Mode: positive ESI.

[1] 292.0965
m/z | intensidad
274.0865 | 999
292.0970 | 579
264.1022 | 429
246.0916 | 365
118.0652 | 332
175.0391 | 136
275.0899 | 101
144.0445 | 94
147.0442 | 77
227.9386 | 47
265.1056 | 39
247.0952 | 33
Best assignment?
Ion C18H14NO3+, likely [M+H]+ of C18H13NO3; structure open. It comes off at 4.7 min.
Peak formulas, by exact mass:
118.0652 C8H8N+
144.0445 C9H6NO+
147.0442 C9H7O2+
175.0391 C10H7O3+
246.0916 C17H12NO+
264.1022 C17H14NO2+
274.0865 C18H12NO2+
292.0970 C18H14NO3+ precursor

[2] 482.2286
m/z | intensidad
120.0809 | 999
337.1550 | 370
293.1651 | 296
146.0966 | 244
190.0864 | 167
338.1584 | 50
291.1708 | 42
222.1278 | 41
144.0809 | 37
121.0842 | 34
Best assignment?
Ion C26H32N3O6+, likely [M+H]+ of C26H31N3O6; structure open. It comes off at 5.0 min.
Peak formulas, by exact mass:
120.0809 C8H10N+
146.0966 C10H12N+
190.0864 C11H12NO2+
222.1278 C16H16N+
291.1708 C16H23N2O3+
293.1651 C19H21N2O+
337.1550 C20H21N2O3+

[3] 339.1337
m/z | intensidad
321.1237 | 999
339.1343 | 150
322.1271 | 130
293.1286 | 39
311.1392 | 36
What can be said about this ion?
Ion C19H19N2O4+, likely [M+H]+ of C19H18N2O4; structure open. It comes off at 5.0 min.
Peak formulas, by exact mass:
321.1237 C19H17N2O3+
339.1343 C19H19N2O4+ precursor

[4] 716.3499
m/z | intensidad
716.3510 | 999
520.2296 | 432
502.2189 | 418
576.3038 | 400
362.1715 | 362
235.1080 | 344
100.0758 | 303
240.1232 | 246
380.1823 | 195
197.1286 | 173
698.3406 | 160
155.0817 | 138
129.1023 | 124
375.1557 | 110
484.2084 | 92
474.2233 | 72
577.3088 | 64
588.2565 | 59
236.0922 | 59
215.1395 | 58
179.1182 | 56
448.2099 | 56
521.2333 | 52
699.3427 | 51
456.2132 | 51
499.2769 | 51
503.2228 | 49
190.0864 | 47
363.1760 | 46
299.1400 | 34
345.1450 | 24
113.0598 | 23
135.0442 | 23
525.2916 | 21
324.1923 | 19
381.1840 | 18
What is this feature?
Best formula C41H47F2N3O6 as [M+H]+; not identified further. It comes off at 5.3 min.
Peak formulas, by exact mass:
100.0758 C5H10NO+
113.0598 C6H9O2+
135.0442 C8H7O2+
155.0817 C7H11N2O2+
179.1182 C10H15N2O+
190.0864 C11H12NO2+
197.1286 C10H17N2O2+
215.1395 C10H19N2O3+
235.1080 C12H15N2O3+
240.1232 C12H18NO4+
448.2099 C28H28F2NO2+
484.2084 C31H28F2NO2+
502.2189 C31H30F2NO3+
698.3406 C41H46F2N3O5+
716.3510 C41H48F2N3O6+ precursor

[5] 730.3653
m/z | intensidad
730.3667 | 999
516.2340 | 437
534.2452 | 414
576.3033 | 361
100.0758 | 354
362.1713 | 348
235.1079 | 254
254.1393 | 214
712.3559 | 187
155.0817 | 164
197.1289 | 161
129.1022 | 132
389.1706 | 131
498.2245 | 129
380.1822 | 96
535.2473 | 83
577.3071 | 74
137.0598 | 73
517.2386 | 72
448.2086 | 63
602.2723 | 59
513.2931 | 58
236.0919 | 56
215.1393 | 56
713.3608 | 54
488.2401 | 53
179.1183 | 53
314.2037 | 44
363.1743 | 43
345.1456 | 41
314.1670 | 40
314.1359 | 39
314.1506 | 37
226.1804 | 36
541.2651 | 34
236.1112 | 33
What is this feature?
Level 4: C42H49F2N3O6 | [M+H]+. It comes off at 5.5 min.
Peak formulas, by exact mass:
100.0758 C5H10NO+
137.0598 C8H9O2+
155.0817 C7H11N2O2+
215.1393 C10H19N2O3+
226.1804 C13H24NO2+
235.1079 C12H15N2O3+
236.0919 C12H14NO4+
498.2245 C32H30F2NO2+
516.2340 C32H32F2NO3+
541.2651 C34H35F2N2O2+
712.3559 C42H48F2N3O5+
730.3667 C42H50F2N3O6+ precursor

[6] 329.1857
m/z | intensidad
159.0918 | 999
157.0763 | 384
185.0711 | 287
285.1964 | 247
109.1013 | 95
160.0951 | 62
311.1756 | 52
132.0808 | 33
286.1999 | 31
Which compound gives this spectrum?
Ion C19H25N2O3+, likely [M+H]+ of C19H24N2O3; structure open. It comes off at 5.7 min.
Peak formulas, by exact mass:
109.1013 C8H13+
157.0763 C10H9N2+
159.0918 C10H11N2+
185.0711 C11H9N2O+
285.1964 C18H25N2O+
311.1756 C19H23N2O2+

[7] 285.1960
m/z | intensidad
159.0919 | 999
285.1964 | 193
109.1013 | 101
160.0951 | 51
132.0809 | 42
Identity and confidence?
The ion is C18H25N2O+. Co-elutes with scan 6, which gives this ion as a fragment: possibly formed in the source. It comes off at 5.7 min.
Peak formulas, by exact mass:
109.1013 C8H13+
132.0809 C9H10N+
159.0919 C10H11N2+
285.1964 C18H25N2O+ precursor

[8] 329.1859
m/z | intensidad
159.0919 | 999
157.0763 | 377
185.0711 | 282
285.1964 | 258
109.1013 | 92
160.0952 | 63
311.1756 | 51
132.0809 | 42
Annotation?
Ion C19H25N2O3+, likely [M+H]+ of C19H24N2O3; structure open. It comes off at 6.5 min.
Peak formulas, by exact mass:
109.1013 C8H13+
132.0809 C9H10N+
157.0763 C10H9N2+
159.0919 C10H11N2+
185.0711 C11H9N2O+
285.1964 C18H25N2O+
311.1756 C19H23N2O2+

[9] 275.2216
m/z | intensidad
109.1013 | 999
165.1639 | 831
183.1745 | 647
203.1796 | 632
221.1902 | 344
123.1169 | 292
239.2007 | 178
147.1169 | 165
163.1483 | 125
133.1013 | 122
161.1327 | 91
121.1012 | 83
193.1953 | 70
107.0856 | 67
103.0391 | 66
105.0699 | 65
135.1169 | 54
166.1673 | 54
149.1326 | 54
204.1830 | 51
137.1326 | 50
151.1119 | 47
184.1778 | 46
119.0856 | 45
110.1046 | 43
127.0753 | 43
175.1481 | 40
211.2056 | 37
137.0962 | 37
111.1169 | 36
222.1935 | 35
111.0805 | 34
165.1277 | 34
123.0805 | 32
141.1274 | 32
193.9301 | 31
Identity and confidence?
Ion C15H31O4+, likely [M+H]+ of C15H30O4; structure open. It comes off at 6.6 min.
Peak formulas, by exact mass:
103.0391 C4H7O3+
105.0699 C8H9+
107.0856 C8H11+
109.1013 C8H13+
119.0856 C9H11+
121.1012 C9H13+
123.1169 C9H15+
127.0753 C7H11O2+
133.1013 C10H13+
135.1169 C10H15+
137.1326 C10H17+
147.1169 C11H15+
149.1326 C11H17+
151.1119 C10H15O+
161.1327 C12H17+
163.1483 C12H19+
165.1639 C12H21+
183.1745 C12H23O+
193.1953 C14H25+
203.1796 C15H23+
221.1902 C15H25O+
239.2007 C15H27O2+

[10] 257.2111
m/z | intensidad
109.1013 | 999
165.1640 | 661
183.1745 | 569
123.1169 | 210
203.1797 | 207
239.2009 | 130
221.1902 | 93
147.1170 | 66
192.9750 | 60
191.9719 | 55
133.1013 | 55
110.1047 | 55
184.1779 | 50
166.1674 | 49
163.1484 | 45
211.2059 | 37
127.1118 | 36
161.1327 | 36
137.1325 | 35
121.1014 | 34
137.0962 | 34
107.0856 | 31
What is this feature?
The ion is C15H29O3+. It comes off at 6.6 min.
Peak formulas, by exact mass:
109.1013 C8H13+
123.1169 C9H15+
133.1013 C10H13+
163.1484 C12H19+
165.1640 C12H21+
183.1745 C12H23O+
203.1797 C15H23+
221.1902 C15H25O+
239.2009 C15H27O2+

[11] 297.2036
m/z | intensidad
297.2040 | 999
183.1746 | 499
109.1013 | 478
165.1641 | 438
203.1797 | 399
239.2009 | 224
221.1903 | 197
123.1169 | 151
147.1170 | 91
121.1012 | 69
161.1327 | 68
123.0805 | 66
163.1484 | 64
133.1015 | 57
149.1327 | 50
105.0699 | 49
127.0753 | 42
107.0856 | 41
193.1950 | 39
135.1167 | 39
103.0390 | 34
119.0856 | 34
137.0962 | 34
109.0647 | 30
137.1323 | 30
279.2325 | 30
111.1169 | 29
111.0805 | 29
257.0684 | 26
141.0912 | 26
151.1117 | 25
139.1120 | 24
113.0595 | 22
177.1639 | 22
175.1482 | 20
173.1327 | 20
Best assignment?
Ion C15H30NaO4+, likely [M+Na]+ of C15H30O4; structure open. This ion alone may not settle the call. It comes off at 6.6 min.
Peak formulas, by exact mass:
103.0390 C4H7O3+
105.0699 C8H9+
107.0856 C8H11+
109.0647 C7H9O+
109.1013 C8H13+
111.0805 C7H11O+
111.1169 C8H15+
113.0595 C6H9O2+
119.0856 C9H11+
121.1012 C9H13+
123.0805 C8H11O+
123.1169 C9H15+
127.0753 C7H11O2+
133.1015 C10H13+
135.1167 C10H15+
137.0962 C9H13O+
137.1323 C10H17+
139.1120 C9H15O+
141.0912 C8H13O2+
147.1170 C11H15+
149.1327 C11H17+
151.1117 C10H15O+
161.1327 C12H17+
163.1484 C12H19+
165.1641 C12H21+
173.1327 C13H17+
175.1482 C13H19+
177.1639 C13H21+
183.1746 C12H23O+
193.1950 C14H25+
203.1797 C15H23+
221.1903 C15H25O+
239.2009 C15H27O2+
297.2040 C15H30NaO4+ precursor

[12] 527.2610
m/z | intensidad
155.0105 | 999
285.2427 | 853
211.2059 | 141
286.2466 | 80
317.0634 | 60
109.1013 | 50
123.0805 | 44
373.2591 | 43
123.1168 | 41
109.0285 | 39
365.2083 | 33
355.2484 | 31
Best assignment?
The ion is C23H44O11P+. This ion alone may not settle the call. It comes off at 6.7 min.
Peak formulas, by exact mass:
109.1013 C8H13+
123.0805 C8H11O+
123.1168 C9H15+
155.0105 C3H8O5P+
211.2059 C14H27O+
285.2427 C17H33O3+
317.0634 C9H18O10P+
373.2591 C20H37O6+

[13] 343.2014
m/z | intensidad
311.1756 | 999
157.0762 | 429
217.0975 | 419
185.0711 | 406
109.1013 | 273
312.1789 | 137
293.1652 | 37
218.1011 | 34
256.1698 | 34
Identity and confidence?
Ion C20H27N2O3+, likely [M+H]+ of C20H26N2O3; structure open. It comes off at 6.7 min.
Peak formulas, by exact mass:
109.1013 C8H13+
157.0762 C10H9N2+
185.0711 C11H9N2O+
217.0975 C12H13N2O2+
311.1756 C19H23N2O2+

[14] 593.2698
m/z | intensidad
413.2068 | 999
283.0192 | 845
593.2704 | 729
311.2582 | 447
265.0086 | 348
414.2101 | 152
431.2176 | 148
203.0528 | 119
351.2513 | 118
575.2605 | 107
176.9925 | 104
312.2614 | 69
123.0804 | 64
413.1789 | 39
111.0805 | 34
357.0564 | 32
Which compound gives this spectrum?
Ion C25H47NaO12P+, likely [M+Na]+ of C25H47O12P; structure open. It comes off at 6.9 min.
Peak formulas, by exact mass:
123.0804 C8H11O+
176.9925 C3H7NaO5P+
203.0528 C6H12NaO6+
265.0086 C6H11NaO8P+
283.0192 C6H13NaO9P+
311.2582 C19H35O3+
351.2513 C19H36NaO4+
413.2068 C19H35NaO6P+
431.2176 C19H37NaO7P+
575.2605 C25H45NaO11P+
593.2704 C25H47NaO12P+ precursor

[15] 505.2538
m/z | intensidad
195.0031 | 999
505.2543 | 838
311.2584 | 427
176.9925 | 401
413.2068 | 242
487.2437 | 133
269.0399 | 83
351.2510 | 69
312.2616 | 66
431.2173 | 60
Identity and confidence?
Lipid LPG 16:1 (C22H43O9P, [M+Na]+); chains and positions are not fixed. It comes off at 7.2 min.
Peak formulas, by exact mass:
176.9925 C3H7NaO5P+
195.0031 C3H9NaO6P+
269.0399 C6H15NaO8P+
311.2584 C19H35O3+
351.2510 C19H36NaO4+
413.2068 C19H35NaO6P+
431.2173 C19H37NaO7P+
487.2437 C22H41NaO8P+
505.2543 C22H43NaO9P+ precursor

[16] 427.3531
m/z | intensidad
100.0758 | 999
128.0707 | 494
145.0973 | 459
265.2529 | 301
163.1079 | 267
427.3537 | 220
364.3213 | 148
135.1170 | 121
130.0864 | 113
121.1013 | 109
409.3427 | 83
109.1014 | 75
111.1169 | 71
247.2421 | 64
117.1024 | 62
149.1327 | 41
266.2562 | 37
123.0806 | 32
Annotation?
Ion C24H47N2O4+, likely [M+H]+ of C24H46N2O4; structure open. It comes off at 7.4 min.
Peak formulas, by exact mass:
100.0758 C5H10NO+
109.1014 C8H13+
111.1169 C8H15+
117.1024 C5H13N2O+
121.1013 C9H13+
128.0707 C6H10NO2+
130.0864 C6H12NO2+
135.1170 C10H15+
145.0973 C6H13N2O2+
149.1327 C11H17+
163.1079 C6H15N2O3+
247.2421 C18H31+
265.2529 C18H33O+
364.3213 C23H42NO2+
409.3427 C24H45N2O3+
427.3537 C24H47N2O4+ precursor

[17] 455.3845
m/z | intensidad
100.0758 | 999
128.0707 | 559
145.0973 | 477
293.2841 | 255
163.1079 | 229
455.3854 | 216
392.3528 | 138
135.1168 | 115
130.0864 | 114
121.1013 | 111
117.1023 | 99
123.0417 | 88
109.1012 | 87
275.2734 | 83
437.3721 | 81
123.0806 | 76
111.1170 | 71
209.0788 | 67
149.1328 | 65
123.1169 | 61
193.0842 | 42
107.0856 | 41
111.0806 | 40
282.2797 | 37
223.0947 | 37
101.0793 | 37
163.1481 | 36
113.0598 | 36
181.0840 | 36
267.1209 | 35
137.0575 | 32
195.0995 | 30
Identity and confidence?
Ion C26H51N2O4+, likely [M+H]+ of C26H50N2O4; structure open. It comes off at 7.8 min.
Peak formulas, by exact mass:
100.0758 C5H10NO+
107.0856 C8H11+
109.1012 C8H13+
111.0806 C7H11O+
111.1170 C8H15+
117.1023 C5H13N2O+
121.1013 C9H13+
123.0806 C8H11O+
123.1169 C9H15+
128.0707 C6H10NO2+
130.0864 C6H12NO2+
135.1168 C10H15+
145.0973 C6H13N2O2+
149.1328 C11H17+
163.1079 C6H15N2O3+
275.2734 C20H35+
293.2841 C20H37O+
392.3528 C25H46NO2+
455.3854 C26H51N2O4+ precursor

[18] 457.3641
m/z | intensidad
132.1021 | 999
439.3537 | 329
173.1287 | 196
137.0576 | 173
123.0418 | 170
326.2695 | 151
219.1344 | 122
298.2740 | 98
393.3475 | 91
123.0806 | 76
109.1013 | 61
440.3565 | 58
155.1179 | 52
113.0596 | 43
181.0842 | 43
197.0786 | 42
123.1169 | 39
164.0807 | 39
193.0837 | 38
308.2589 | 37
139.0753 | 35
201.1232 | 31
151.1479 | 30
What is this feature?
Ion C25H49N2O5+, likely [M+H]+ of C25H48N2O5; structure open. It comes off at 8.0 min.
Peak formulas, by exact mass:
109.1013 C8H13+
113.0596 C6H9O2+
123.0806 C8H11O+
132.1021 C6H14NO2+
155.1179 C8H15N2O+
173.1287 C8H17N2O2+
219.1344 C9H19N2O4+
298.2740 C18H36NO2+
326.2695 C19H36NO3+
393.3475 C24H45N2O2+
439.3537 C25H47N2O4+

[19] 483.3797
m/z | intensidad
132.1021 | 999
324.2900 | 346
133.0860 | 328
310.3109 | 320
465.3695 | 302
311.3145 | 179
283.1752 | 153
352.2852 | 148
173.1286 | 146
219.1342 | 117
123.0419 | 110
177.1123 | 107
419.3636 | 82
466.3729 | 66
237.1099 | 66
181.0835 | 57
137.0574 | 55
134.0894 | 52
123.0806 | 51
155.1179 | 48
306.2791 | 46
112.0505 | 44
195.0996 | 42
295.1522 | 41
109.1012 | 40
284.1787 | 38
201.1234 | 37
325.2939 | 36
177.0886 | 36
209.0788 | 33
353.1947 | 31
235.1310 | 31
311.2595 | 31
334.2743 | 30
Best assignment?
The ion is C27H51N2O5+. It comes off at 8.1 min.
Peak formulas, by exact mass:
109.1012 C8H13+
123.0806 C8H11O+
132.1021 C6H14NO2+
155.1179 C8H15N2O+
173.1286 C8H17N2O2+
219.1342 C9H19N2O4+
306.2791 C20H36NO+
310.3109 C20H40NO+
324.2900 C20H38NO2+
352.2852 C21H38NO3+
419.3636 C26H47N2O2+
465.3695 C27H49N2O4+

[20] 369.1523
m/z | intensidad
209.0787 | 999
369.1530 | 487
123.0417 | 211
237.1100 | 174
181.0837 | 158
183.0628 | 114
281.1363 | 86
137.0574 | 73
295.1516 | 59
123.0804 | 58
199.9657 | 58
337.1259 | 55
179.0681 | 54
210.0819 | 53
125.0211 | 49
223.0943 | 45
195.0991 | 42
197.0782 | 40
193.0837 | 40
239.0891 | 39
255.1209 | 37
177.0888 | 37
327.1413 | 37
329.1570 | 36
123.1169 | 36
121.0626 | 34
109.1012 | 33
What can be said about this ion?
Ion C16H26NaO8+, likely [M+Na]+ of C16H26O8; structure open. It comes off at 8.5 min.
Peak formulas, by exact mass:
123.0417 C5H8NaO2+
123.0804 C8H11O+
125.0211 C4H6NaO3+
137.0574 C6H10NaO2+
179.0681 C8H12NaO3+
181.0837 C8H14NaO3+
183.0628 C7H12NaO4+
195.0991 C9H16NaO3+
197.0782 C8H14NaO4+
209.0787 C9H14NaO4+
223.0943 C10H16NaO4+
237.1100 C11H18NaO4+
281.1363 C13H22NaO5+
295.1516 C14H24NaO5+
337.1259 C15H22NaO7+
369.1530 C16H26NaO8+ precursor

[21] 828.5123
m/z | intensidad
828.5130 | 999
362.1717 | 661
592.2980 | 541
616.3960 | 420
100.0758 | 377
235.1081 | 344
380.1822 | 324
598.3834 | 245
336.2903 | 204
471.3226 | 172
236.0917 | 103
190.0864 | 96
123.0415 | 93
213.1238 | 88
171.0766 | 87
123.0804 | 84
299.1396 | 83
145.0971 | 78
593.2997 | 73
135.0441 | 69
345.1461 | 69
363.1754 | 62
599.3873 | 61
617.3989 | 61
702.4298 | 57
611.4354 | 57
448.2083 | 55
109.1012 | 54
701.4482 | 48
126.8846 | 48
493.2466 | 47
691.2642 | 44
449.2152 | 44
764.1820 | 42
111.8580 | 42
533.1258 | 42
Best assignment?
Ion C44H70N5O10+, likely [M+H]+ of C44H69N5O10; structure open. It comes off at 8.5 min.
Peak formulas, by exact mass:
100.0758 C5H10NO+
109.1012 C8H13+
123.0804 C8H11O+
135.0441 C8H7O2+
145.0971 C6H13N2O2+
171.0766 C7H11N2O3+
190.0864 C11H12NO2+
213.1238 C10H17N2O3+
235.1081 C12H15N2O3+
236.0917 C12H14NO4+
299.1396 C17H19N2O3+
336.2903 C21H38NO2+
345.1461 C18H21N2O5+
362.1717 C18H24N3O5+
380.1822 C18H26N3O6+
448.2083 C22H30N3O7+
471.3226 C28H43N2O4+
592.2980 C28H42N5O9+
616.3960 C34H54N3O7+
701.4482 C38H61N4O8+
828.5130 C44H70N5O10+ precursor
Chance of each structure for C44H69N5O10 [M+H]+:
CCCCCCCCC=CCCCCCC(=O)N(O)CCCCC(NC(=O)C1(C)COC(c2ccccc2OC)=N1)C(=O)OC(C)CC(=O)NC1CCCCN(O)C1=O (in silico) (0.12)
CCCCCCCCCCCCCC=CC(=O)N(O)CCCCC(NC(=O)C1N=C(c2ccccc2OC)OC1C)C(=O)OC(C)CC(=O)NC1CCCCN(O)C1=O (in silico) (0.07)
not listed (0.81)

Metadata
Species: Mycobacterium sp. BK558
Acquired on: Q Exactive
Study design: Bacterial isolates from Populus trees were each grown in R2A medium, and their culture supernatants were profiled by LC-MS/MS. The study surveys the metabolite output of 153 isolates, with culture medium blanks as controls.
Sample: medium: R2A; method: C18 reverse phase, positive mode, Q Exactive; strain: Mycobacterium sp. BK558; material: culture supernatant; extract: methanol-water (1:1)
Title: Populus trees 153 microbial isolates
Accession: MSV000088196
